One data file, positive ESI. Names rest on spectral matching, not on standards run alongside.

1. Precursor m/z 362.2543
over 30%: 345.155 327.145 169.086 [C9H13O3+] 127.039 [C6H7O3+] 123.081 [C8H11O+] 109.065 [C7H9O+] 99.044 [C5H7O2+] 97.065 [C6H9O+] 74.096. 5 to 30%: 209.154.
ID: The ion is C18H36NO6+. Eluted at 245 s.

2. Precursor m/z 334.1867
over 30%: 239.128 [C13H19O4+ (C2H9NO3 lost)] 193.122 [C12H17O2+] 169.086 [C9H13O3+] 115.076 [C6H11O2+] 113.060 [C6H9O2+] 109.065 [C7H9O+] 101.060 [C5H9O2+] 99.044 [C5H7O2+] 97.065 [C6H9O+] 85.029 [C4H5O2+].
ID: Likely formula C15H24O7 ([M+NH4]+, ion C15H28NO7+). Eluted at 245 s.

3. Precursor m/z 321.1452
over 30%: 304.118 [C16H18NO5+ (NH3 lost)] 303.134 [C16H19N2O4+ (H2O lost)] 258.112 [C15H16NO3+ (CH5NO2 lost)] 257.128 [C15H17N2O2+ (CH2O2 + H2O lost)]. 5 to 30%: 286.107 [C16H16NO4+ (H2O + NH3 lost)] 285.123 [C16H17N2O3+ (2 H2O lost)] 230.118 [C14H16NO2+ (C2H5NO3 lost)] 229.134 [C14H17N2O+ (C2H4O4 lost)]. up to 5%: 259.144 [C15H19N2O2+ (CH2O3 lost)] 164.070 [C9H10NO2+].
ID: The ion is C16H21N2O5+. Eluted at 245 s.

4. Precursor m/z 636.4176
over 30%: 133.086 [C6H13O3+] 89.060 [C4H9O2+]. 5 to 30%: 619.391 [C28H59O14+ (NH3 lost)] 187.133 [C10H19O3+] 177.112 [C8H17O4+] 143.107 [C8H15O2+] 99.081 [C6H11O+] 87.044 [C4H7O2+] 81.070 [C6H9+]. up to 5%: 131.070 [C6H11O3+].
ID: Likely formula C28H58O14 ([M+NH4]+, ion C28H62NO14+). Eluted at 246 s.

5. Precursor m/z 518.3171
over 30%: 133.086 [C6H13O3+] 103.039 [C4H7O3+] 89.060 [C4H9O2+] 87.044 [C4H7O2+]. 5 to 30%: 221.138 [C10H21O5+] 177.112 [C8H17O4+] 147.065 [C6H11O4+] 131.070 [C6H11O3+] 102.068 80.055.
ID: Likely formula C22H44O12 ([M+NH4]+, ion C22H48NO12+). Eluted at 247 s.
Structure candidates for C22H44O12 [M+NH4]+, most likely first: CCOC(=O)COCCOCCOCCOCCOCCOCCOCCOCCOCCO (in silico) (0.20); COC(=O)CCOCCOCCOCCOCCOCCOCCOCCOCCOCCO (0.03); other (0.77)

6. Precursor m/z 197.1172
over 30%: 197.117 [precursor] 179.106 [C11H15O2+ (H2O lost)] 135.117 [C10H15+ (CH2O3 lost)]. 5 to 30%: 161.096 [C11H13O+ (2 H2O lost)] 133.101 [C10H13+ (CH2O2 + H2O lost)] 107.086 [C8H11+ (C3H6O3 lost)] 93.070 [C7H9+]. up to 5%: 151.112 [C10H15O+ (CH2O2 lost)] 137.096 [C9H13O+ (C2H4O2 lost)].
ID: [M+H]+, C11H16O3, CC1(C)CC(O)CC2(C)OC(=O)C=C12, Loliolide [level 2]. Eluted at 249 s.

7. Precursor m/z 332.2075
over 30%: 169.086 [C9H13O3+]. 5 to 30%: 297.169 [C16H25O5+ (H2O + NH3 lost)] 279.159 [C16H23O4+ (2 H2O + NH3 lost)] 171.101 [C9H15O3+] 131.070 [C6H11O3+] 113.060 [C6H9O2+] 111.081 [C7H11O+] 109.065 [C7H9O+] 101.060 [C5H9O2+] 74.096.
ID: The ion is C16H30NO6+. Eluted at 249 s.

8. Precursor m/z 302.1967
over 30%: 267.159 [C15H23O4+ (H2O + NH3 lost)] 209.117 [C12H17O3+ (C3H11NO2 lost)]. 5 to 30%: 302.195 [precursor] 267.123 249.149 [C15H21O3+ (2 H2O + NH3 lost)] 225.112 [C12H17O4+ (C3H11NO lost)] 183.101 [C10H15O3+] 167.107 [C10H15O2+] 123.080 [C8H11O+] 101.060 [C5H9O2+].
ID: Likely formula C15H24O5 ([M+NH4]+, ion C15H28NO5+). Eluted at 250 s.

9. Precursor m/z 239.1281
over 30%: 239.128 [precursor] 221.117 [C13H17O3+ (H2O lost)] 193.122 [C12H17O2+ (CH2O2 lost)] 179.106 [C11H15O2+ (C2H4O2 lost)] 175.112 [C12H15O+ (CH2O2 + H2O lost)] 151.112 [C10H15O+ (C3H4O3 lost)] 123.080 [C8H11O+] 113.060 [C6H9O2+] 111.081 [C7H11O+] 111.044 [C6H7O2+].
ID: The ion is C13H19O4+. Eluted at 251 s.

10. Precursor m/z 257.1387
over 30%: 239.128 [C13H19O4+ (H2O lost)] 221.117 [C13H17O3+ (2 H2O lost)] 211.133 [C12H19O3+ (CH2O2 lost)] 193.122 [C12H17O2+ (CH2O2 + H2O lost)] 175.112 [C12H15O+ (CH6O4 lost)] 151.112 [C10H15O+] 113.060 [C6H9O2+] 111.081 [C7H11O+] 111.044 [C6H7O2+] 101.060 [C5H9O2+].
ID: The ion is C13H21O5+. Eluted at 251 s.

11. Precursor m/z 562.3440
over 30%: 177.112 [C8H17O4+] 133.086 [C6H13O3+] 103.039 [C4H7O3+] 89.060 [C4H9O2+] 87.044 [C4H7O2+]. 5 to 30%: 221.138 [C10H21O5+] 147.065 [C6H11O4+] 131.070 [C6H11O3+] 102.068 80.054.
ID: Likely formula C24H48O13 ([M+NH4]+, ion C24H52NO13+). Eluted at 251 s.
Structure candidates for C24H48O13 [M+NH4]+, most likely first: CCOC(=O)COCCOCCOCCOCCOCCOCCOCCOCCOCCOCCO (in silico) (0.19); COC(=O)CCOCCOCCOCCOCCOCCOCCOCCOCCOCCOCCO (0.03); other (0.78)

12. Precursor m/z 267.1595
over 30%: 267.159 [precursor] 249.149 [C15H21O3+ (H2O lost)] 209.117 [C12H17O3+ (C3H6O lost)]. 5 to 30%: 231.138 [C15H19O2+ (2 H2O lost)] 191.106 [C12H15O2+ (C3H8O2 lost)] 189.127 [C13H17O+ (C2H6O3 lost)] 167.107 [C10H15O2+] 149.096 [C10H13O+] 123.081 [C8H11O+] 121.101 [C9H13+].
ID: The ion is C15H23O4+. Eluted at 251 s.

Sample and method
Study organism: Cyanobacteria
Mass spectrometer: Q Exactive
Preparation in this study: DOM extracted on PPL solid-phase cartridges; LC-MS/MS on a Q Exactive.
Study design: Non-targeted LC-MS/MS of dissolved organic matter (DOM) extracted with PPL solid phase from cyanobacteria samples.
Material: dissolved organic matter PPL extract
Extract: PPL solid phase extraction
Project: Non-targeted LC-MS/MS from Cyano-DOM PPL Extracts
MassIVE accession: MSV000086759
